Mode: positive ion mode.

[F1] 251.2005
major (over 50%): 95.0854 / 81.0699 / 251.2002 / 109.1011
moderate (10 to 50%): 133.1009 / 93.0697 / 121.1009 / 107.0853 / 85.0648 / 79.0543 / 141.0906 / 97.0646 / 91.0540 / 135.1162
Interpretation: Composition C16H27O2+; not identified further. May be an in-source fragment. Retention time: 5.7 min.
Peaks:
- 251.2002 precursor
- 141.0906 C8H13O2+
- 135.1162 C10H15+
- 109.1011 C8H13+
- 107.0853 C8H11+
- 97.0646 C6H9O+
- 95.0854 C7H11+
- 93.0697 C7H9+
- 91.0540 C7H7+
- 85.0648 C5H9O+
- 81.0699 C6H9+
- 79.0543 C6H7+

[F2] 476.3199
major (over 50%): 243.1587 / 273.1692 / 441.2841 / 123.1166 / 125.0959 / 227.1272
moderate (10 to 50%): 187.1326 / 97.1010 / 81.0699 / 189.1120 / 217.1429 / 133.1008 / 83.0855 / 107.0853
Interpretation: Likely formula C24H42O8 ([M+NH4]+, ion C24H46NO8+). Class: Glycerolipids. Retention time: 5.7 min.
Peaks:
- 441.2841 C24H41O7+
- 273.1692 C14H25O5+
- 243.1587 C13H23O4+
- 227.1272 C12H19O4+
- 217.1429 C11H21O4+
- 189.1120 C9H17O4+
- 187.1326 C10H19O3+
- 123.1166 C9H15+
- 107.0853 C8H11+
- 97.1010 C7H13+
- 83.0855 C6H11+
- 81.0699 C6H9+

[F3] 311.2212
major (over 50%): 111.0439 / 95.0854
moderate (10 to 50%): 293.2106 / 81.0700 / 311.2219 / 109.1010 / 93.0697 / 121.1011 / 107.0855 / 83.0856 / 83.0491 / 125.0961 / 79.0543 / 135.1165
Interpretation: Composition C18H31O4+; not identified further. Class: Fatty Acyls. Retention time: 5.7 min.
Peaks:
- 311.2219 precursor
- 293.2106 C18H29O3+
- 135.1165 C10H15+
- 111.0439 C6H7O2+
- 109.1010 C8H13+
- 107.0855 C8H11+
- 95.0854 C7H11+
- 93.0697 C7H9+
- 83.0856 C6H11+
- 83.0491 C5H7O+
- 81.0700 C6H9+
- 79.0543 C6H7+

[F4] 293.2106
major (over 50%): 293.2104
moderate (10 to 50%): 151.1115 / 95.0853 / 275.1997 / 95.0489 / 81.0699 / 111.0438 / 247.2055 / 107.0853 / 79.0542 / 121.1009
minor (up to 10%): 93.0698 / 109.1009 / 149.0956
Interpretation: Composition C18H29O3+; not identified further. Retention time: 5.7 min.
Peaks:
- 293.2104 precursor
- 275.1997 C18H27O2+
- 247.2055 C17H27O+
- 151.1115 C10H15O+
- 149.0956 C10H13O+
- 111.0438 C6H7O2+
- 109.1009 C8H13+
- 107.0853 C8H11+
- 95.0853 C7H11+
- 95.0489 C6H7O+
- 93.0698 C7H9+
- 81.0699 C6H9+
- 79.0542 C6H7+

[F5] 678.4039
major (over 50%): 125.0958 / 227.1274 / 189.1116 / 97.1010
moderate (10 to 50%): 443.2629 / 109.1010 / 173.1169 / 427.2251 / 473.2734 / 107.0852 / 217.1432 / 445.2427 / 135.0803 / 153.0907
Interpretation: Likely formula C33H56O13 ([M+NH4]+, ion C33H60NO13+). Retention time: 5.7 min.
Peaks:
- 473.2734 C24H41O9+
- 445.2427 C22H37O9+
- 443.2629 C23H39O8+
- 227.1274 C12H19O4+
- 217.1432 C11H21O4+
- 189.1116 C9H17O4+
- 173.1169 C9H17O3+
- 153.0907 C9H13O2+
- 109.1010 C8H13+
- 107.0852 C8H11+
- 97.1010 C7H13+

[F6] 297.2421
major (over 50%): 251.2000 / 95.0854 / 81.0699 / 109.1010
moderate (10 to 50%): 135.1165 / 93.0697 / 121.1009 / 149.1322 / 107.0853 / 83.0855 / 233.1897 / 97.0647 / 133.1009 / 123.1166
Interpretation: Composition C18H33O3+; not identified further. Retention time: 5.7 min.
Peaks:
- 251.2000 C16H27O2+
- 233.1897 C16H25O+
- 149.1322 C11H17+
- 135.1165 C10H15+
- 123.1166 C9H15+
- 109.1010 C8H13+
- 107.0853 C8H11+
- 97.0647 C6H9O+
- 95.0854 C7H11+
- 93.0697 C7H9+
- 83.0855 C6H11+
- 81.0699 C6H9+

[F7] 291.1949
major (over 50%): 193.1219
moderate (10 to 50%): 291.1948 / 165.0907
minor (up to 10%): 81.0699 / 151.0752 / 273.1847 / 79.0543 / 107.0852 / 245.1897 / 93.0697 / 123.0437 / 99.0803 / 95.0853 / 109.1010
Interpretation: Composition C18H27O3+; not identified further. May be an in-source fragment. Retention time: 5.8 min.
Peaks:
- 291.1948 precursor
- 273.1847 C18H25O2+
- 245.1897 C17H25O+
- 193.1219 C12H17O2+
- 165.0907 C10H13O2+
- 151.0752 C9H11O2+
- 123.0437 C7H7O2+
- 109.1010 C8H13+
- 107.0852 C8H11+
- 99.0803 C6H11O+
- 95.0853 C7H11+
- 93.0697 C7H9+
- 81.0699 C6H9+
- 79.0543 C6H7+

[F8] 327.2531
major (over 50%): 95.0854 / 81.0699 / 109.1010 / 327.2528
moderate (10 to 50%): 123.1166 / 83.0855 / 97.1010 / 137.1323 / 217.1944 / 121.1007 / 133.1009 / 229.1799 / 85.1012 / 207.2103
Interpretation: Composition C19H35O4+; not identified further. Retention time: 5.8 min.
Peaks:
- 327.2528 precursor
- 229.1799 C13H25O3+
- 217.1944 C16H25+
- 207.2103 C15H27+
- 137.1323 C10H17+
- 123.1166 C9H15+
- 109.1010 C8H13+
- 97.1010 C7H13+
- 95.0854 C7H11+
- 85.1012 C6H13+
- 83.0855 C6H11+
- 81.0699 C6H9+

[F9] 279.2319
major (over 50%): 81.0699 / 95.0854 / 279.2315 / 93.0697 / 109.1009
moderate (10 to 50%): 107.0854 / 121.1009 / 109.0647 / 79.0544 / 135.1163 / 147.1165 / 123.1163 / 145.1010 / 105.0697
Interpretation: Composition C18H31O2+; not identified further. Class: Fatty Acyls. Retention time: 5.8 min.
Peaks:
- 279.2315 precursor
- 147.1165 C11H15+
- 145.1010 C11H13+
- 135.1163 C10H15+
- 123.1163 C9H15+
- 109.1009 C8H13+
- 109.0647 C7H9O+
- 107.0854 C8H11+
- 105.0697 C8H9+
- 95.0854 C7H11+
- 93.0697 C7H9+
- 81.0699 C6H9+
- 79.0544 C6H7+

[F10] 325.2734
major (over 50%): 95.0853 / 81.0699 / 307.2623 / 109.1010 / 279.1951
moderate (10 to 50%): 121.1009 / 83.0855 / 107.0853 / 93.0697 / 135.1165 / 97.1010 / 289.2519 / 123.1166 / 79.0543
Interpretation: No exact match. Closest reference: FA 20:2 ([M+H]+ 309.2788), shifted by +15.9949 (+O). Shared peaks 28, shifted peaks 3. So [M+H]+ of C20H36O3. Probably an extra oxygen (hydroxylated or oxidized form); the site is not known. Treat the relationship as a lead only. Retention time: 5.8 min.
Peaks:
- 307.2623 C20H35O2+
- 289.2519 C20H33O+
- 135.1165 C10H15+
- 123.1166 C9H15+
- 109.1010 C8H13+
- 107.0853 C8H11+
- 97.1010 C7H13+
- 95.0853 C7H11+
- 93.0697 C7H9+
- 83.0855 C6H11+
- 81.0699 C6H9+
- 79.0543 C6H7+

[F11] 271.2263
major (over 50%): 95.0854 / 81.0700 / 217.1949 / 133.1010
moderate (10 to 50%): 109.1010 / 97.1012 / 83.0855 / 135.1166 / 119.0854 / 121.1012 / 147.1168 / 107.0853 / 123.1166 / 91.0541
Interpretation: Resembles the [M+H]+ spectrum of Nephrosteranic acid (CCCCCCCCCCCC1OC(=O)C(C)C1C(=O)O, m/z 299.2217); the precursor differs by -CO. 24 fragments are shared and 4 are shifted. That gives C16H30O3 ([M+H]+). The scaffold is a hypothesis. Retention time: 5.8 min.
Peaks:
- 217.1949 C16H25+
- 147.1168 C11H15+
- 135.1166 C10H15+
- 123.1166 C9H15+
- 119.0854 C9H11+
- 109.1010 C8H13+
- 107.0853 C8H11+
- 97.1012 C7H13+
- 95.0854 C7H11+
- 91.0541 C7H7+
- 83.0855 C6H11+
- 81.0700 C6H9+

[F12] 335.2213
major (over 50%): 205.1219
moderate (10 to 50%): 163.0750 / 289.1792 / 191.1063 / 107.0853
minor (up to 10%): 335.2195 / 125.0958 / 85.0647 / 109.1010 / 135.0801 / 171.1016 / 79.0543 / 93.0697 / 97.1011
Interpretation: Composition C20H31O4+; not identified further. Retention time: 5.8 min.
Peaks:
- 335.2195 precursor
- 289.1792 C18H25O3+
- 205.1219 C13H17O2+
- 191.1063 C12H15O2+
- 171.1016 C9H15O3+
- 163.0750 C10H11O2+
- 109.1010 C8H13+
- 107.0853 C8H11+
- 97.1011 C7H13+
- 93.0697 C7H9+
- 85.0647 C5H9O+
- 79.0543 C6H7+

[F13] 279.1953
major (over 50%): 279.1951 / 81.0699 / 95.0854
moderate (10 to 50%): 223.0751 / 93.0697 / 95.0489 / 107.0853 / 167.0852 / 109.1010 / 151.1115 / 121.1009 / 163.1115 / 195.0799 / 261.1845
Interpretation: Composition C17H27O3+; not identified further. Retention time: 5.8 min.
Peaks:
- 279.1951 precursor
- 261.1845 C17H25O2+
- 163.1115 C11H15O+
- 151.1115 C10H15O+
- 109.1010 C8H13+
- 107.0853 C8H11+
- 95.0854 C7H11+
- 95.0489 C6H7O+
- 93.0697 C7H9+
- 81.0699 C6H9+

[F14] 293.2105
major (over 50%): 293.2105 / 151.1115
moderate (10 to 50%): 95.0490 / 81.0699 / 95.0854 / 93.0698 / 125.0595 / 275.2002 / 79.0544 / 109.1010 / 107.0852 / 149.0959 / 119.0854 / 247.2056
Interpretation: Composition C18H29O3+; not identified further. Retention time: 5.9 min.
Peaks:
- 293.2105 precursor
- 275.2002 C18H27O2+
- 247.2056 C17H27O+
- 151.1115 C10H15O+
- 149.0959 C10H13O+
- 125.0595 C7H9O2+
- 119.0854 C9H11+
- 109.1010 C8H13+
- 107.0852 C8H11+
- 95.0854 C7H11+
- 95.0490 C6H7O+
- 93.0698 C7H9+
- 81.0699 C6H9+
- 79.0544 C6H7+

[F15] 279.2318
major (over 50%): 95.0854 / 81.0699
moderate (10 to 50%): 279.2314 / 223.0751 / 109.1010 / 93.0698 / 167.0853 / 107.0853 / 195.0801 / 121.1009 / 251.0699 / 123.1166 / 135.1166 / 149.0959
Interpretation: Composition C18H31O2+; not identified further. Retention time: 5.9 min.
Peaks:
- 279.2314 precursor
- 149.0959 C10H13O+
- 135.1166 C10H15+
- 123.1166 C9H15+
- 109.1010 C8H13+
- 107.0853 C8H11+
- 95.0854 C7H11+
- 93.0698 C7H9+
- 81.0699 C6H9+

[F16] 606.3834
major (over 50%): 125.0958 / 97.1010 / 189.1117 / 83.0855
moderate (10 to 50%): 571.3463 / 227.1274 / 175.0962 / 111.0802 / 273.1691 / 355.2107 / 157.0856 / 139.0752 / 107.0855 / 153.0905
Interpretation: Likely formula C30H52O11 ([M+NH4]+, ion C30H56NO11+). Retention time: 5.9 min.
Peaks:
- 571.3463 C30H51O10+
- 355.2107 C19H31O6+
- 273.1691 C14H25O5+
- 227.1274 C12H19O4+
- 189.1117 C9H17O4+
- 175.0962 C8H15O4+
- 157.0856 C8H13O3+
- 153.0905 C9H13O2+
- 139.0752 C8H11O2+
- 111.0802 C7H11O+
- 107.0855 C8H11+
- 97.1010 C7H13+
- 83.0855 C6H11+

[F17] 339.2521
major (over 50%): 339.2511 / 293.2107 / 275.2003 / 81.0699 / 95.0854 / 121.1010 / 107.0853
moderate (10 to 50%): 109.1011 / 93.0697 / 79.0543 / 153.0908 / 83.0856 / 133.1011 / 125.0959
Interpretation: Composition C20H35O4+; not identified further. Retention time: 5.9 min.
Peaks:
- 339.2511 precursor
- 293.2107 C18H29O3+
- 275.2003 C18H27O2+
- 153.0908 C9H13O2+
- 109.1011 C8H13+
- 107.0853 C8H11+
- 95.0854 C7H11+
- 93.0697 C7H9+
- 83.0856 C6H11+
- 81.0699 C6H9+
- 79.0543 C6H7+

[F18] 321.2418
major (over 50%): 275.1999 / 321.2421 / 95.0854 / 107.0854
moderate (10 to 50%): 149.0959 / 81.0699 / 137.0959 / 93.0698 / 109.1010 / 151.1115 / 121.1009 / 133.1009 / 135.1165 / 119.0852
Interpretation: Composition C20H33O3+; not identified further. Retention time: 5.9 min.
Peaks:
- 321.2421 precursor
- 275.1999 C18H27O2+
- 151.1115 C10H15O+
- 149.0959 C10H13O+
- 137.0959 C9H13O+
- 135.1165 C10H15+
- 119.0852 C9H11+
- 109.1010 C8H13+
- 107.0854 C8H11+
- 95.0854 C7H11+
- 93.0698 C7H9+
- 81.0699 C6H9+

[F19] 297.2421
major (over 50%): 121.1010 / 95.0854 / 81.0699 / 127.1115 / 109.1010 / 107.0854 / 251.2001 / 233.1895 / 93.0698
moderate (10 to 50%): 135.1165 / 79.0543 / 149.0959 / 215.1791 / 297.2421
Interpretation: Composition C18H33O3+; not identified further. Retention time: 5.9 min.
Peaks:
- 297.2421 precursor
- 251.2001 C16H27O2+
- 233.1895 C16H25O+
- 215.1791 C16H23+
- 149.0959 C10H13O+
- 135.1165 C10H15+
- 127.1115 C8H15O+
- 109.1010 C8H13+
- 107.0854 C8H11+
- 95.0854 C7H11+
- 93.0698 C7H9+
- 81.0699 C6H9+
- 79.0543 C6H7+

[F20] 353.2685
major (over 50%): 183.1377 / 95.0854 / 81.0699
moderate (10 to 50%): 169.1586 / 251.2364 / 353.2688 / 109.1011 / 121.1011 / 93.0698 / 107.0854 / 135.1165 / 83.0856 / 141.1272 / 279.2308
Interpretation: Level 3: related to FA 20:3, with +CH2O2 (+46.0055 Da). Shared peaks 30, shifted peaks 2. So [M+H]+ of C21H36O4. The formula is firmer than the structure. Retention time: 6.0 min.
Peaks:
- 353.2688 precursor
- 183.1377 C11H19O2+
- 135.1165 C10H15+
- 109.1011 C8H13+
- 107.0854 C8H11+
- 95.0854 C7H11+
- 93.0698 C7H9+
- 83.0856 C6H11+
- 81.0699 C6H9+

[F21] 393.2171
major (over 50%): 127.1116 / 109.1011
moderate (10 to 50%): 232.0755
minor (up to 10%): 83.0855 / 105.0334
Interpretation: Likely formula C24H25NO3 ([M+NH4]+, ion C24H29N2O3+). Class: Benzene and substituted derivatives. Retention time: 6.0 min.
Peaks:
- 232.0755 C16H10NO+
- 127.1116 C8H15O+
- 109.1011 C8H13+
- 83.0855 C6H11+

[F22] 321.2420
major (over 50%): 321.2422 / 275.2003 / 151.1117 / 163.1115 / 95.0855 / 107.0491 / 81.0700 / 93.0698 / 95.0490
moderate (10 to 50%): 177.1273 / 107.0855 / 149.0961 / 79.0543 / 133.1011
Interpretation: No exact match. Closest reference: FA 18:2;O3 ([M+H-2H2O]+ 293.2111), shifted by +28.0313 (+C2H4). (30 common, 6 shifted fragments) That gives C20H33O3+. Suggests C2H4 more (chain two carbons longer, or two methyls). The scaffold is a hypothesis. Retention time: 6.0 min.
Peaks:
- 321.2422 precursor
- 275.2003 C18H27O2+
- 177.1273 C12H17O+
- 163.1115 C11H15O+
- 151.1117 C10H15O+
- 149.0961 C10H13O+
- 107.0855 C8H11+
- 107.0491 C7H7O+
- 95.0855 C7H11+
- 95.0490 C6H7O+
- 93.0698 C7H9+
- 81.0700 C6H9+
- 79.0543 C6H7+

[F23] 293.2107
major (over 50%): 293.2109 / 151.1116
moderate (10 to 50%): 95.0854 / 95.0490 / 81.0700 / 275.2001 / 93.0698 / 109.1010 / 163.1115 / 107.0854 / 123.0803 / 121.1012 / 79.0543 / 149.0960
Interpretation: Composition C18H29O3+; not identified further. Retention time: 6.0 min.
Peaks:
- 293.2109 precursor
- 275.2001 C18H27O2+
- 163.1115 C11H15O+
- 151.1116 C10H15O+
- 149.0960 C10H13O+
- 109.1010 C8H13+
- 107.0854 C8H11+
- 95.0854 C7H11+
- 95.0490 C6H7O+
- 93.0698 C7H9+
- 81.0700 C6H9+
- 79.0543 C6H7+

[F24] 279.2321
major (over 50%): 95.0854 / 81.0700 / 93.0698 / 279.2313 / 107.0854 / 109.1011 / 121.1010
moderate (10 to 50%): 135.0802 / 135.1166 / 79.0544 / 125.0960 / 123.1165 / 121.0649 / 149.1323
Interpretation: Composition C18H31O2+; not identified further. Retention time: 6.0 min.
Peaks:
- 279.2313 precursor
- 149.1323 C11H17+
- 135.1166 C10H15+
- 123.1165 C9H15+
- 121.0649 C8H9O+
- 109.1011 C8H13+
- 107.0854 C8H11+
- 95.0854 C7H11+
- 93.0698 C7H9+
- 81.0700 C6H9+
- 79.0544 C6H7+

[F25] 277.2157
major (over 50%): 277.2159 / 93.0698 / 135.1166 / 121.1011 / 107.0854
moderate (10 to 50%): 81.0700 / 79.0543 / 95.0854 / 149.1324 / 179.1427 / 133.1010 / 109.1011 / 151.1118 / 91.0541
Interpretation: Composition C18H29O2+; not identified further. May be an in-source fragment. Retention time: 6.0 min.
Peaks:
- 277.2159 precursor
- 179.1427 C12H19O+
- 151.1118 C10H15O+
- 149.1324 C11H17+
- 135.1166 C10H15+
- 109.1011 C8H13+
- 107.0854 C8H11+
- 95.0854 C7H11+
- 93.0698 C7H9+
- 91.0541 C7H7+
- 81.0700 C6H9+
- 79.0543 C6H7+

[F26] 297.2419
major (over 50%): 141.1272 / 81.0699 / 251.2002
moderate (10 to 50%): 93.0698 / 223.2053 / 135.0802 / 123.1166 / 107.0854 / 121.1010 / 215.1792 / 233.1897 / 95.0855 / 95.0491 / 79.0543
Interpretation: Composition C18H33O3+; not identified further. Retention time: 6.1 min.
Peaks:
- 251.2002 C16H27O2+
- 233.1897 C16H25O+
- 223.2053 C15H27O+
- 215.1792 C16H23+
- 141.1272 C9H17O+
- 123.1166 C9H15+
- 107.0854 C8H11+
- 95.0855 C7H11+
- 95.0491 C6H7O+
- 93.0698 C7H9+
- 81.0699 C6H9+
- 79.0543 C6H7+

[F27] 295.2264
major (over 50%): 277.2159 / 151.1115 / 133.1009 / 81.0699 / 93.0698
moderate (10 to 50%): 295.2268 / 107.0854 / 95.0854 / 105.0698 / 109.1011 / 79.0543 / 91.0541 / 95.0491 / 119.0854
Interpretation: Likely formula C18H30O3 ([M+H]+, ion C18H31O3+). Retention time: 6.1 min.
Peaks:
- 295.2268 precursor
- 277.2159 C18H29O2+
- 151.1115 C10H15O+
- 119.0854 C9H11+
- 109.1011 C8H13+
- 107.0854 C8H11+
- 105.0698 C8H9+
- 95.0854 C7H11+
- 95.0491 C6H7O+
- 93.0698 C7H9+
- 91.0541 C7H7+
- 81.0699 C6H9+
- 79.0543 C6H7+

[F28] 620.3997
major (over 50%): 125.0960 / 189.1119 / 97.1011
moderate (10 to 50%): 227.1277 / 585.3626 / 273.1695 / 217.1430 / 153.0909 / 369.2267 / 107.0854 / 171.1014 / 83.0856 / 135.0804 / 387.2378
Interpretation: Likely formula C31H54O11 ([M+NH4]+, ion C31H58NO11+). Retention time: 6.1 min.
Peaks:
- 585.3626 C31H53O10+
- 387.2378 C20H35O7+
- 369.2267 C20H33O6+
- 273.1695 C14H25O5+
- 227.1277 C12H19O4+
- 217.1430 C11H21O4+
- 189.1119 C9H17O4+
- 171.1014 C9H15O3+
- 153.0909 C9H13O2+
- 107.0854 C8H11+
- 97.1011 C7H13+
- 83.0856 C6H11+

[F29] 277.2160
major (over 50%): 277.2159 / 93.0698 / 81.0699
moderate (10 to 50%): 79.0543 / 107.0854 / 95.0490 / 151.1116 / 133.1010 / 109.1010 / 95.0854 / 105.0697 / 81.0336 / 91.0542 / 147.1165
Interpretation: Composition C18H29O2+; not identified further. Retention time: 6.1 min.
Peaks:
- 277.2159 precursor
- 151.1116 C10H15O+
- 147.1165 C11H15+
- 109.1010 C8H13+
- 107.0854 C8H11+
- 105.0697 C8H9+
- 95.0854 C7H11+
- 95.0490 C6H7O+
- 93.0698 C7H9+
- 91.0542 C7H7+
- 81.0699 C6H9+
- 81.0336 C5H5O+
- 79.0543 C6H7+

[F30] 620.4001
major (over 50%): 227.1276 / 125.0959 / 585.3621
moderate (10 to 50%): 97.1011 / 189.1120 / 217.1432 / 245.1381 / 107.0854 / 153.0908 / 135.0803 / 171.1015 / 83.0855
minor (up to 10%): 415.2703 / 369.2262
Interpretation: Likely formula C31H54O11 ([M+NH4]+, ion C31H58NO11+). Retention time: 6.2 min.
Peaks:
- 585.3621 C31H53O10+
- 415.2703 C22H39O7+
- 369.2262 C20H33O6+
- 245.1381 C12H21O5+
- 227.1276 C12H19O4+
- 217.1432 C11H21O4+
- 189.1120 C9H17O4+
- 171.1015 C9H15O3+
- 153.0908 C9H13O2+
- 107.0854 C8H11+
- 97.1011 C7H13+
- 83.0855 C6H11+

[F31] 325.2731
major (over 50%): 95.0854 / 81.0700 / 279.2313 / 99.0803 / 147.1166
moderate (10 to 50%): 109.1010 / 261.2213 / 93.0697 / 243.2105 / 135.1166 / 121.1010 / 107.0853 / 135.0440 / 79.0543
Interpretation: Composition C20H37O3+; not identified further. Class: Fatty Acyls. Retention time: 6.2 min.
Peaks:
- 279.2313 C18H31O2+
- 261.2213 C18H29O+
- 243.2105 C18H27+
- 147.1166 C11H15+
- 135.1166 C10H15+
- 109.1010 C8H13+
- 107.0853 C8H11+
- 99.0803 C6H11O+
- 95.0854 C7H11+
- 93.0697 C7H9+
- 81.0700 C6H9+
- 79.0543 C6H7+

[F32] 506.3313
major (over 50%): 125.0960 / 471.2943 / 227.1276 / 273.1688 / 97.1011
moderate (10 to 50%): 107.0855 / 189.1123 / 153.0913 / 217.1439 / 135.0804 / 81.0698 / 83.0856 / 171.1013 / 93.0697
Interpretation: Likely formula C25H44O9 ([M+NH4]+, ion C25H48NO9+). Class: Glycerolipids. Retention time: 6.2 min.
Peaks:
- 471.2943 C25H43O8+
- 273.1688 C14H25O5+
- 227.1276 C12H19O4+
- 217.1439 C11H21O4+
- 189.1123 C9H17O4+
- 171.1013 C9H15O3+
- 153.0913 C9H13O2+
- 107.0855 C8H11+
- 97.1011 C7H13+
- 93.0697 C7H9+
- 83.0856 C6H11+
- 81.0698 C6H9+

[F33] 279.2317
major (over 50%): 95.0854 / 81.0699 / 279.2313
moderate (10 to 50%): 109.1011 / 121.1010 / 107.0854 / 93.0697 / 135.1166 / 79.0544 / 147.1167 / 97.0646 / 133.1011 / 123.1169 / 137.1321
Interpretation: Composition C18H31O2+; not identified further. Retention time: 6.2 min.
Peaks:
- 279.2313 precursor
- 147.1167 C11H15+
- 137.1321 C10H17+
- 135.1166 C10H15+
- 123.1169 C9H15+
- 109.1011 C8H13+
- 107.0854 C8H11+
- 97.0646 C6H9O+
- 95.0854 C7H11+
- 93.0697 C7H9+
- 81.0699 C6H9+
- 79.0544 C6H7+

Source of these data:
Species named by the depositors: Homo sapiens
Acquired on: Q Exactive
Preparation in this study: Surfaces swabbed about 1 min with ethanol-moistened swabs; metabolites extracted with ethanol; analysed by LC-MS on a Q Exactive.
Sample metadata: extract: ethanol; setting: house; material: surface swab
Title: Homechem LCMS data
Tags: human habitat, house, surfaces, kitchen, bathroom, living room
